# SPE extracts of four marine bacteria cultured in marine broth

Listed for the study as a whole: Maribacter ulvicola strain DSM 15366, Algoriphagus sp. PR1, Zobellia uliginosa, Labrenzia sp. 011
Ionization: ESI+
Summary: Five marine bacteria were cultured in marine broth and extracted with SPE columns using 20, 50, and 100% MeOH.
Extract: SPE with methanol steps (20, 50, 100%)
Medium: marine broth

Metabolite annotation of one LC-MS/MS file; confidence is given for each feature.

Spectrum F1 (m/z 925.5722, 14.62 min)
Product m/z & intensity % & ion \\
87.0445 & 38 & C4H7O2+ \\
89.0602 & 24 & C4H9O2+ \\
103.0393 & 100 & C4H7O3+ \\
121.0650 & 6 & C8H9O+ \\
130.0866 & 7 &  \\
131.0705 & 10 & C6H11O3+ \\
133.0859 & 19 & C6H13O3+ \\
147.0654 & 8 & C6H11O4+ \\
147.0803 & 7 & C10H11O+ \\
149.0961 & 6 & C10H13O+ \\
175.0967 & 7 & C8H15O4+ \\
177.1124 & 6 & C8H17O4+ \\
191.0919 & 6 & C8H15O5+ \\
233.1900 & 14 & C16H25O+ \\
277.2162 & 17 & C18H29O2+ \\
Assignment: Ion formula C46H85O18+; adduct and structure open. This ion alone may not settle the call. Estimated probability 0.93.

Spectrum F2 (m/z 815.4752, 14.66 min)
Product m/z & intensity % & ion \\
88.0462 & 1 &  \\
94.1036 & 1 &  \\
97.0533 & 5 &  \\
98.0689 & 1 &  \\
102.1401 & 1 &  \\
103.0393 & 1 & C4H7O3+ \\
315.1765 & 2 & C14H28NaO6+ \\
324.6903 & 2 &  \\
334.7449 & 1 &  \\
532.0602 & 2 &  \\
701.6014 & 2 &  \\
757.4692 & 20 &  \\
758.4689 & 3 &  \\
815.4750 & 100 & C40H72NaO15+ precursor \\
Assignment: Ion C40H72NaO15+, likely [M+Na]+ of C40H72O15; structure open. This ion alone may not settle the call. Estimated probability 0.92.

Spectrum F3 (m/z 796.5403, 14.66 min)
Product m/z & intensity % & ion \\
57.0707 & 58 & C4H9+ \\
87.0444 & 37 & C4H7O2+ \\
89.0601 & 100 & C4H9O2+ \\
103.0394 & 9 & C4H7O3+ \\
121.0649 & 15 & C8H9O+ \\
130.0863 & 17 &  \\
131.0703 & 14 & C6H11O3+ \\
133.0860 & 69 & C6H13O3+ \\
147.0808 & 11 & C10H11O+ \\
165.0910 & 10 & C10H13O2+ \\
175.0973 & 7 & C8H15O4+ \\
177.1122 & 19 & C8H17O4+ \\
233.1899 & 28 & C16H25O+ \\
277.2159 & 33 & C18H29O2+ \\
796.5357 & 6 & C40H78NO14+ precursor \\
Assignment: Ion C40H78NO14+, likely [M+NH4]+ of C40H74O14; structure open. Likely class: Benzene and substituted derivatives. Estimated probability 0.98.
Ranked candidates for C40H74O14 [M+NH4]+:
- Triton X-100.13, CC(C)(C)CC(C)(C)c1ccc(OCCOCCOCCOCCOCCOCCOCCOCCOCCOCCOCCOCCOCCO)cc1 (48%)
- CCCCCCCCc1ccc(OCCOCCOCCOCCOCCOCCOCCOCCOCCOCCOCCOCCOCCO)cc1 (15%)
- not listed (37%)

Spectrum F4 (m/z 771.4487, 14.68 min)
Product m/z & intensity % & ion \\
129.9870 & 2 &  \\
142.1046 & 2 &  \\
185.0418 & 2 & C6H10NaO5+ \\
205.7771 & 2 &  \\
258.9840 & 2 &  \\
271.1545 & 2 & C14H23O5+ \\
345.1505 & 3 &  \\
352.8869 & 2 &  \\
433.2064 & 3 &  \\
483.2872 & 2 &  \\
713.4432 & 12 &  \\
742.2409 & 2 &  \\
771.4489 & 100 & C38H68NaO14+ precursor \\
Assignment: Ion C38H68NaO14+, likely [M+Na]+ of C38H68O14; structure open. This ion alone may not settle the call. Estimated probability 0.92.

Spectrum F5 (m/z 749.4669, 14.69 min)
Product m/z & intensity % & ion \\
57.0707 & 30 & C4H9+ \\
87.0445 & 39 & C4H7O2+ \\
89.0601 & 20 & C4H9O2+ \\
103.0392 & 100 & C4H7O3+ \\
121.0648 & 10 & C8H9O+ \\
131.0704 & 14 & C6H11O3+ \\
133.0859 & 18 & C6H13O3+ \\
147.0651 & 11 & C6H11O4+ \\
147.0801 & 6 & C10H11O+ \\
165.0906 & 8 & C10H13O2+ \\
175.0964 & 5 & C8H15O4+ \\
233.1891 & 18 & C16H25O+ \\
235.1174 & 5 & C10H19O6+ \\
277.2158 & 21 & C18H29O2+ \\
321.2403 & 5 &  \\
Assignment: Ion formula C38H69O14+; adduct and structure open. This ion alone may not settle the call. Estimated probability 0.92.

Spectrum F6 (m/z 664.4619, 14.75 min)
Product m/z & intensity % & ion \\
57.0707 & 67 & C4H9+ \\
87.0446 & 23 & C4H7O2+ \\
89.0601 & 100 & C4H9O2+ \\
103.0393 & 13 & C4H7O3+ \\
121.0648 & 21 & C8H9O+ \\
130.0863 & 20 &  \\
131.0705 & 9 & C6H11O3+ \\
133.0860 & 81 & C6H13O3+ \\
147.0804 & 12 & C10H11O+ \\
149.0955 & 5 & C10H13O+ \\
165.0907 & 9 & C10H13O2+ \\
177.1121 & 24 & C8H17O4+ \\
233.1903 & 33 & C16H25O+ \\
234.1941 & 4 &  \\
277.2158 & 42 & C18H29O2+ \\
278.2193 & 5 &  \\
321.2433 & 9 & C20H33O3+ \\
535.3112 & 4 & C26H47O11+ \\
647.4330 & 12 & C34H63O11+ (NH3 lost) \\
648.4415 & 4 &  \\
664.4613 & 10 & C34H66NO11+ precursor \\
Assignment: Ion formula C34H66NO11+; adduct and structure open. Estimated probability 1.00.

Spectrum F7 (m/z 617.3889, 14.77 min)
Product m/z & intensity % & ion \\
57.0707 & 33 & C4H9+ \\
59.0500 & 5 & C3H7O+ \\
87.0446 & 55 & C4H7O2+ \\
89.0601 & 16 & C4H9O2+ \\
103.0393 & 100 & C4H7O3+ \\
121.0648 & 15 & C8H9O+ \\
131.0704 & 17 & C6H11O3+ \\
133.0860 & 11 & C6H13O3+ \\
147.0654 & 10 & C6H11O4+ \\
147.0806 & 7 & C10H11O+ \\
165.0912 & 11 & C10H13O2+ \\
175.0963 & 12 & C8H15O4+ \\
191.0917 & 6 & C8H15O5+ \\
233.1901 & 18 & C16H25O+ \\
277.2161 & 21 & C18H29O2+ \\
321.2421 & 4 & C20H33O3+ \\
Assignment: Ion formula C32H57O11+; adduct and structure open. Likely class: Benzene and substituted derivatives. Estimated probability 0.99.

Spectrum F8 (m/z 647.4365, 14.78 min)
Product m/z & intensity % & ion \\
57.0707 & 58 & C4H9+ \\
87.0445 & 26 & C4H7O2+ \\
89.0602 & 100 & C4H9O2+ \\
121.0648 & 26 & C8H9O+ \\
130.0864 & 15 &  \\
131.0702 & 7 & C6H11O3+ \\
133.0860 & 66 & C6H13O3+ \\
147.0805 & 16 & C10H11O+ \\
149.0961 & 5 & C10H13O+ \\
165.0905 & 14 & C10H13O2+ \\
177.1125 & 22 & C8H17O4+ \\
209.1180 & 4 & C12H17O3+ \\
233.1899 & 31 & C16H25O+ \\
277.2158 & 41 & C18H29O2+ \\
321.2414 & 5 & C20H33O3+ \\
Assignment: Ion C34H63O11+, likely [M+H]+ of C34H62O11; structure open. Likely class: Benzene and substituted derivatives. Estimated probability 0.93.
Ranked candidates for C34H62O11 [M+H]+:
- Oxtoxynol-10, CC(C)(C)CC(C)(C)c1ccc(OCCOCCOCCOCCOCCOCCOCCOCCOCCOCCO)cc1 (46%)
- not listed (54%)

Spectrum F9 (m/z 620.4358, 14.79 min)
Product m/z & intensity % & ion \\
57.0707 & 55 & C4H9+ \\
87.0446 & 24 & C4H7O2+ \\
89.0602 & 100 & C4H9O2+ \\
103.0394 & 10 & C4H7O3+ \\
121.0649 & 19 & C8H9O+ \\
130.0861 & 14 &  \\
131.0703 & 8 & C6H11O3+ \\
133.0859 & 70 & C6H13O3+ \\
147.0802 & 12 & C10H11O+ \\
165.0910 & 14 & C10H13O2+ \\
177.1125 & 22 & C8H17O4+ \\
209.1174 & 7 & C12H17O3+ \\
233.1895 & 35 & C16H25O+ \\
277.2162 & 35 & C18H29O2+ \\
278.2184 & 6 &  \\
321.2428 & 7 & C20H33O3+ \\
491.2817 & 9 &  \\
603.4104 & 23 & C32H59O10+ (NH3 lost) \\
620.4333 & 18 & C32H62NO10+ precursor \\
Assignment: Ion formula C32H62NO10+; adduct and structure open. Estimated probability 1.00.

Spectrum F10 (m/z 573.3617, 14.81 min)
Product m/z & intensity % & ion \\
57.0706 & 31 & C4H9+ \\
87.0445 & 62 & C4H7O2+ \\
89.0601 & 15 & C4H9O2+ \\
103.0392 & 100 & C4H7O3+ \\
121.0647 & 18 & C8H9O+ \\
131.0703 & 25 & C6H11O3+ \\
133.0860 & 13 & C6H13O3+ \\
147.0652 & 8 & C6H11O4+ \\
147.0802 & 5 & C10H11O+ \\
165.0910 & 13 & C10H13O2+ \\
175.0960 & 20 & C8H15O4+ \\
233.1897 & 14 & C16H25O+ \\
277.2164 & 20 & C18H29O2+ \\
Assignment: Ion C30H53O10+, likely [M+H]+ of C30H52O10; structure open. Estimated probability 0.99.
Ranked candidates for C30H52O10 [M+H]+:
- CCCCCCCCc1ccc(OCCOCCOCCOCCOCCOCCOCCOCC(=O)O)cc1 (29%)
- CC(C)(C)CC(C)(C)c1ccc(OCCOCCOCCOCCOCCOCCOCCOCC(=O)O)cc1 (in silico) (12%)
- not listed (59%)

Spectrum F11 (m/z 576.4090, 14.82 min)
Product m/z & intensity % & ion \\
57.0707 & 64 & C4H9+ \\
87.0445 & 20 & C4H7O2+ \\
89.0601 & 100 & C4H9O2+ \\
121.0652 & 27 & C8H9O+ \\
130.0863 & 14 &  \\
133.0859 & 90 & C6H13O3+ \\
147.0804 & 13 & C10H11O+ \\
165.0910 & 24 & C10H13O2+ \\
177.1120 & 31 & C8H17O4+ \\
233.1899 & 32 & C16H25O+ \\
277.2155 & 46 & C18H29O2+ \\
321.2435 & 6 &  \\
447.2603 & 19 & C22H39O9+ \\
559.3840 & 45 & C30H55O9+ (NH3 lost) \\
560.3864 & 5 &  \\
576.4102 & 21 & C30H58NO9+ precursor \\
Assignment: Ion formula C30H58NO9+; adduct and structure open. Estimated probability 1.00.

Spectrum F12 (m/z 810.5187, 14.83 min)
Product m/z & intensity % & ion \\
57.0707 & 28 & C4H9+ \\
87.0445 & 35 & C4H7O2+ \\
89.0601 & 25 & C4H9O2+ \\
103.0392 & 100 & C4H7O3+ \\
103.0755 & 4 & C5H11O2+ \\
121.0650 & 11 & C8H9O+ \\
131.0699 & 10 & C6H11O3+ \\
133.0859 & 16 & C6H13O3+ \\
147.0652 & 11 & C6H11O4+ \\
147.0799 & 8 & C10H11O+ \\
149.0959 & 4 & C10H13O+ \\
165.0904 & 6 & C10H13O2+ \\
175.0963 & 6 & C8H15O4+ \\
177.1125 & 5 & C8H17O4+ \\
191.0912 & 6 & C8H15O5+ \\
233.1894 & 16 & C16H25O+ \\
235.1170 & 5 & C10H19O6+ \\
277.2154 & 23 & C18H29O2+ \\
321.2427 & 7 & C20H33O3+ \\
810.5176 & 9 & C40H76NO15+ precursor \\
Assignment: Ion C40H76NO15+, likely [M+NH4]+ of C40H72O15; structure open. Likely class: Benzene and substituted derivatives. Estimated probability 0.96.
Ranked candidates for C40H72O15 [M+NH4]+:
- CCCCCCCCc1ccc(OCCOCCOCCOCCOCCOCCOCCOCCOCCOCCOCCOCCOCC(=O)O)cc1 (18%)
- CC(C)(C)CC(C)(C)c1ccc(OCCOCCOCCOCCOCCOCCOCCOCCOCCOCCOCCOCCOCC(=O)O)cc1 (in silico) (16%)
- not listed (66%)

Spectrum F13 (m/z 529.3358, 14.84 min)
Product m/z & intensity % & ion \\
57.0707 & 39 & C4H9+ \\
87.0444 & 59 & C4H7O2+ \\
89.0601 & 22 & C4H9O2+ \\
97.0534 & 14 &  \\
103.0392 & 100 & C4H7O3+ \\
121.0651 & 26 & C8H9O+ \\
131.0703 & 33 & C6H11O3+ \\
133.0860 & 7 & C6H13O3+ \\
135.0806 & 14 & C9H11O+ \\
147.0654 & 6 & C6H11O4+ \\
147.0801 & 6 & C10H11O+ \\
165.0912 & 20 & C10H13O2+ \\
175.0968 & 13 & C8H15O4+ \\
179.1073 & 5 & C11H15O2+ \\
209.1171 & 12 & C12H17O3+ \\
233.1898 & 14 & C16H25O+ \\
277.2174 & 19 & C18H29O2+ \\
285.1689 & 17 & C15H25O5+ \\
321.2433 & 4 & C20H33O3+ \\
417.2132 & 12 & C20H33O9+ \\
Assignment: Ion C28H49O9+, likely [M+H]+ of C28H48O9; structure open. Estimated probability 0.97.
Ranked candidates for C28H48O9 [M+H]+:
- CCCCCCCCc1ccc(OCCOCCOCCOCCOCCOCCOCC(=O)O)cc1 (31%)
- CC(C)(C)CC(C)(C)c1ccc(OCCOCCOCCOCCOCCOCCOCC(=O)O)cc1 (in silico) (12%)
- not listed (57%)

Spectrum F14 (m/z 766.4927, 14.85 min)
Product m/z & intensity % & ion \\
57.0707 & 33 & C4H9+ \\
59.0498 & 4 & C3H7O+ \\
87.0445 & 35 & C4H7O2+ \\
89.0602 & 20 & C4H9O2+ \\
103.0393 & 100 & C4H7O3+ \\
121.0650 & 10 & C8H9O+ \\
131.0703 & 10 & C6H11O3+ \\
133.0859 & 15 & C6H13O3+ \\
147.0651 & 12 & C6H11O4+ \\
147.0796 & 7 & C10H11O+ \\
165.0910 & 7 & C10H13O2+ \\
175.0966 & 6 & C8H15O4+ \\
177.1123 & 5 & C8H17O4+ \\
191.0912 & 5 & C8H15O5+ \\
233.1893 & 19 & C16H25O+ \\
235.1174 & 5 & C10H19O6+ \\
277.2160 & 22 & C18H29O2+ \\
321.2420 & 5 & C20H33O3+ \\
766.4893 & 5 & C38H72NO14+ precursor \\
Assignment: Ion C38H72NO14+, likely [M+NH4]+ of C38H68O14; structure open. Estimated probability 0.95.
Ranked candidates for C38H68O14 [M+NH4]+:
- CCCCCCCCc1ccc(OCCOCCOCCOCCOCCOCCOCCOCCOCCOCCOCCOCC(=O)O)cc1 (20%)
- CC(C)(C)CC(C)(C)c1ccc(OCCOCCOCCOCCOCCOCCOCCOCCOCCOCCOCCOCC(=O)O)cc1 (in silico) (13%)
- not listed (67%)

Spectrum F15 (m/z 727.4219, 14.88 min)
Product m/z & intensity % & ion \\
56.9201 & 1 &  \\
111.0417 & 1 & C4H8NaO2+ \\
271.1504 & 1 & C12H24NaO5+ \\
325.7839 & 1 &  \\
389.1770 & 1 & C16H30NaO9+ \\
521.5166 & 1 &  \\
566.9505 & 2 &  \\
595.3176 & 1 &  \\
669.4183 & 17 &  \\
670.4241 & 2 &  \\
727.4227 & 100 & C36H64NaO13+ precursor \\
Assignment: Ion C36H64NaO13+, likely [M+Na]+ of C36H64O13; structure open. This ion alone may not settle the call. Estimated probability 0.91.

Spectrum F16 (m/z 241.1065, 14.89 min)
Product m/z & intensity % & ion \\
87.0445 & 26 & C4H7O2+ \\
93.0705 & 12 & C7H9+ \\
103.0392 & 100 & C4H7O3+ \\
105.0700 & 34 & C8H9+ \\
119.0493 & 7 & C8H7O+ \\
121.0648 & 49 & C8H9O+ \\
121.1013 & 13 & C9H13+ \\
123.0808 & 7 & C8H11O+ \\
133.0649 & 61 & C9H9O+ \\
135.0804 & 39 & C9H11O+ \\
149.0597 & 11 & C9H9O2+ (C3H8O3 lost) \\
149.0960 & 54 & C10H13O+ (C2H4O4 lost) \\
177.0912 & 11 & C11H13O2+ (CH2O2 + H2O lost) \\
Assignment: Ion C12H17O5+, likely [M+H]+ of C12H16O5; structure open. Estimated probability 0.96.

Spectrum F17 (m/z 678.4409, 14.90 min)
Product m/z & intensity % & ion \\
57.0707 & 32 & C4H9+ \\
59.0499 & 5 & C3H7O+ \\
87.0445 & 37 & C4H7O2+ \\
89.0601 & 18 & C4H9O2+ \\
103.0393 & 100 & C4H7O3+ \\
121.0650 & 10 & C8H9O+ \\
131.0704 & 15 & C6H11O3+ \\
133.0859 & 16 & C6H13O3+ \\
147.0652 & 11 & C6H11O4+ \\
147.0789 & 7 &  \\
165.0906 & 9 & C10H13O2+ \\
175.0964 & 10 & C8H15O4+ \\
191.0911 & 7 & C8H15O5+ \\
233.1896 & 18 & C16H25O+ \\
235.1149 & 6 &  \\
277.2160 & 26 & C18H29O2+ \\
321.2426 & 6 & C20H33O3+ \\
678.4422 & 15 & C34H64NO12+ precursor \\
Assignment: Ion C34H64NO12+, likely [M+NH4]+ of C34H60O12; structure open. Estimated probability 0.98.
Ranked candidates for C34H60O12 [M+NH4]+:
- CC(C)(C)CC(C)(C)c1ccc(OCCOCCOCCOCCOCCOCCOCCOCCOCCOCC(=O)O)cc1 (in silico) (13%)
- CCCCCCCCc1ccc(OCCOCCOCCOCCOCCOCCOCCOCCOCCOCC(=O)O)cc1 (9%)
- not listed (78%)

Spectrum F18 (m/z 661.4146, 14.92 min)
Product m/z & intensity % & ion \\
57.0707 & 34 & C4H9+ \\
70.9261 & 5 &  \\
87.0446 & 47 & C4H7O2+ \\
89.0601 & 18 & C4H9O2+ \\
103.0393 & 100 & C4H7O3+ \\
121.0650 & 13 & C8H9O+ \\
131.0702 & 16 & C6H11O3+ \\
133.0860 & 16 & C6H13O3+ \\
147.0652 & 11 & C6H11O4+ \\
147.0788 & 7 &  \\
165.0907 & 8 & C10H13O2+ \\
175.0965 & 9 & C8H15O4+ \\
177.1122 & 4 & C8H17O4+ \\
191.0915 & 4 & C8H15O5+ \\
233.1895 & 17 & C16H25O+ \\
277.2159 & 23 & C18H29O2+ \\
321.2432 & 4 & C20H33O3+ \\
Assignment: Ion formula C34H61O12+; adduct and structure open. Likely class: Benzene and substituted derivatives. Estimated probability 0.95.

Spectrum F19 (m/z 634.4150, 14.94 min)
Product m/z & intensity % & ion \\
57.0707 & 36 & C4H9+ \\
87.0446 & 47 & C4H7O2+ \\
89.0602 & 17 & C4H9O2+ \\
103.0393 & 100 & C4H7O3+ \\
121.0649 & 13 & C8H9O+ \\
131.0704 & 15 & C6H11O3+ \\
133.0859 & 13 & C6H13O3+ \\
147.0649 & 11 & C6H11O4+ \\
147.0802 & 9 & C10H11O+ \\
165.0908 & 11 & C10H13O2+ \\
175.0961 & 10 & C8H15O4+ \\
191.0915 & 6 & C8H15O5+ \\
233.1899 & 19 & C16H25O+ \\
235.1163 & 8 & C10H19O6+ \\
277.2157 & 30 & C18H29O2+ \\
321.2425 & 7 & C20H33O3+ \\
505.2609 & 9 &  \\
617.3850 & 5 &  \\
634.4139 & 12 & C32H60NO11+ precursor \\
Assignment: Ion C32H60NO11+, likely [M+NH4]+ of C32H56O11; structure open. Estimated probability 0.98.
Ranked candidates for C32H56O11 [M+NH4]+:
- CC(C)(C)CC(C)(C)c1ccc(OCCOCCOCCOCCOCCOCCOCCOCCOCC(=O)O)cc1 (in silico) (9%)
- CCCCCCCCc1ccccc1OCCOCCOCCOCCOCCOCCOCCOCCOCC(=O)O (6%)
- CCCCCCCCc1ccc(OCCOCCOCCOCCOCCOCCOCCOCCOCC(=O)O)cc1 (3%)
- not listed (82%)

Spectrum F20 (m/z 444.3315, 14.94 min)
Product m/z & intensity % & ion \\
57.0707 & 35 & C4H9+ \\
87.0446 & 8 & C4H7O2+ \\
89.0602 & 51 &  \\
103.0395 & 6 & C4H7O3+ \\
121.0650 & 43 & C8H9O+ \\
130.0862 & 8 &  \\
133.0860 & 40 &  \\
147.0805 & 5 & C10H11O+ \\
165.0910 & 32 & C10H13O2+ \\
177.1121 & 10 &  \\
209.1165 & 13 & C12H17O3+ \\
233.1900 & 13 & C16H25O+ \\
277.2157 & 15 &  \\
315.1800 & 100 & C16H27O6+ \\
316.1833 & 6 &  \\
427.3054 & 43 & C24H43O6+ (NH3 lost) \\
428.3081 & 6 &  \\
Assignment: Ion formula C24H46NO6+; adduct and structure open. Likely class: Benzene and substituted derivatives. Estimated probability 1.00.

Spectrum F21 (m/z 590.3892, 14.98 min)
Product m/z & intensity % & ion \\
57.0707 & 35 & C4H9+ \\
59.0500 & 5 & C3H7O+ \\
87.0445 & 54 & C4H7O2+ \\
89.0602 & 14 & C4H9O2+ \\
103.0393 & 100 & C4H7O3+ \\
103.0756 & 5 & C5H11O2+ \\
121.0649 & 15 & C8H9O+ \\
131.0703 & 22 & C6H11O3+ \\
133.0860 & 12 & C6H13O3+ \\
147.0655 & 11 & C6H11O4+ \\
147.0795 & 9 & C10H11O+ \\
165.0908 & 13 & C10H13O2+ \\
175.0963 & 16 & C8H15O4+ \\
191.0912 & 7 & C8H15O5+ \\
209.1178 & 5 & C12H17O3+ \\
233.1899 & 19 & C16H25O+ \\
235.1179 & 6 & C10H19O6+ \\
277.2159 & 26 & C18H29O2+ \\
321.2427 & 6 & C20H33O3+ \\
461.2372 & 15 & C22H37O10+ \\
573.3640 & 8 & C30H53O10+ (NH3 lost) \\
590.3905 & 20 & C30H56NO10+ precursor \\
Assignment: Ion C30H56NO10+, likely [M+NH4]+ of C30H52O10; structure open. Estimated probability 0.98.
Ranked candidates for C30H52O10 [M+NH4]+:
- CC(C)(C)CC(C)(C)c1ccc(OCCOCCOCCOCCOCCOCCOCCOCC(=O)O)cc1 (in silico) (18%)
- CCCCCCCCc1ccc(OCCOCCOCCOCCOCCOCCOCCOCC(=O)O)cc1 (7%)
- not listed (75%)

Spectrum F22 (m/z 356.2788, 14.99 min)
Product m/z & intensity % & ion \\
54.0010 & 5 &  \\
57.0706 & 37 & C4H9+ \\
71.8782 & 5 &  \\
89.0599 & 13 &  \\
121.0651 & 37 & C8H9O+ \\
133.0857 & 11 &  \\
165.0912 & 33 & C10H13O2+ \\
227.1278 & 100 & C12H19O4+ \\
298.3421 & 5 &  \\
Assignment: Ion formula C20H38NO4+; adduct and structure open. Likely class: Benzene and substituted derivatives. Estimated probability 1.00.

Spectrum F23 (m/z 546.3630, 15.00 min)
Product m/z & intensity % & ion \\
57.0707 & 39 & C4H9+ \\
59.0499 & 7 & C3H7O+ \\
87.0445 & 53 & C4H7O2+ \\
89.0603 & 16 & C4H9O2+ \\
103.0393 & 100 & C4H7O3+ \\
121.0648 & 21 & C8H9O+ \\
131.0703 & 31 & C6H11O3+ \\
133.0862 & 11 & C6H13O3+ \\
135.0805 & 8 & C9H11O+ \\
147.0652 & 12 & C6H11O4+ \\
165.0906 & 16 & C10H13O2+ \\
175.0967 & 22 & C8H15O4+ \\
179.1067 & 4 & C11H15O2+ \\
209.1167 & 10 & C12H17O3+ \\
233.1890 & 14 & C16H25O+ \\
235.1169 & 8 & C10H19O6+ \\
277.2162 & 21 & C18H29O2+ \\
285.1684 & 14 & C15H25O5+ \\
417.2113 & 31 & C20H33O9+ \\
529.3331 & 11 &  \\
546.3641 & 20 & C28H52NO9+ precursor \\
Assignment: Ion C28H52NO9+, likely [M+NH4]+ of C28H48O9; structure open. Estimated probability 0.97.
Ranked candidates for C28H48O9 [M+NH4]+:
- CC(C)(C)CC(C)(C)c1ccc(OCCOCCOCCOCCOCCOCCOCC(=O)O)cc1 (in silico) (22%)
- CCCCCCCCc1ccc(OCCOCCOCCOCCOCCOCCOCC(=O)O)cc1 (6%)
- not listed (72%)

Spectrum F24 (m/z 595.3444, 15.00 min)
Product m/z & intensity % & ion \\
97.0604 & 1 &  \\
169.8103 & 1 &  \\
215.1648 & 1 & C12H23O3+ \\
411.4113 & 1 &  \\
435.6880 & 1 &  \\
537.3384 & 10 & C28H50NaO8+ (C2H2O2 lost) \\
538.3431 & 1 &  \\
595.3450 & 100 & C30H52NaO10+ precursor \\
Assignment: Ion C30H52NaO10+, likely [M+Na]+ of C30H52O10; structure open. This ion alone may not settle the call. Estimated probability 0.92.

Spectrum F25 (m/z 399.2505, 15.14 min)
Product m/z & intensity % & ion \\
55.0549 & 10 & C4H7+ \\
57.0706 & 66 & C4H9+ \\
83.0862 & 24 & C6H11+ \\
97.0550 & 5 &  \\
98.9847 & 6 & H4O4P+ \\
101.0967 & 32 & C6H13O+ \\
121.0650 & 7 & C8H9O+ \\
125.0004 & 6 & C2H6O4P+ \\
142.1223 & 9 &  \\
143.0111 & 7 & C2H8O5P+ \\
149.9202 & 8 &  \\
199.0729 & 100 & C6H16O5P+ \\
271.1540 & 7 &  \\
299.1621 & 75 & C12H28O6P+ \\
320.8863 & 6 &  \\
399.2530 & 9 & C18H40O7P+ precursor \\
Assignment: C18H39O7P, seen as [M+H]+; assigned to Tri(butoxyethyl)phosphate, CCCCOCCOP(=O)(OCCOCCCC)OCCOCCCC. Estimated probability 0.96.
Ranked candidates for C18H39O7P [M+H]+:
- Tri(butoxyethyl)phosphate, CCCCOCCOP(=O)(OCCOCCCC)OCCOCCCC (96%)
- not listed (4%)
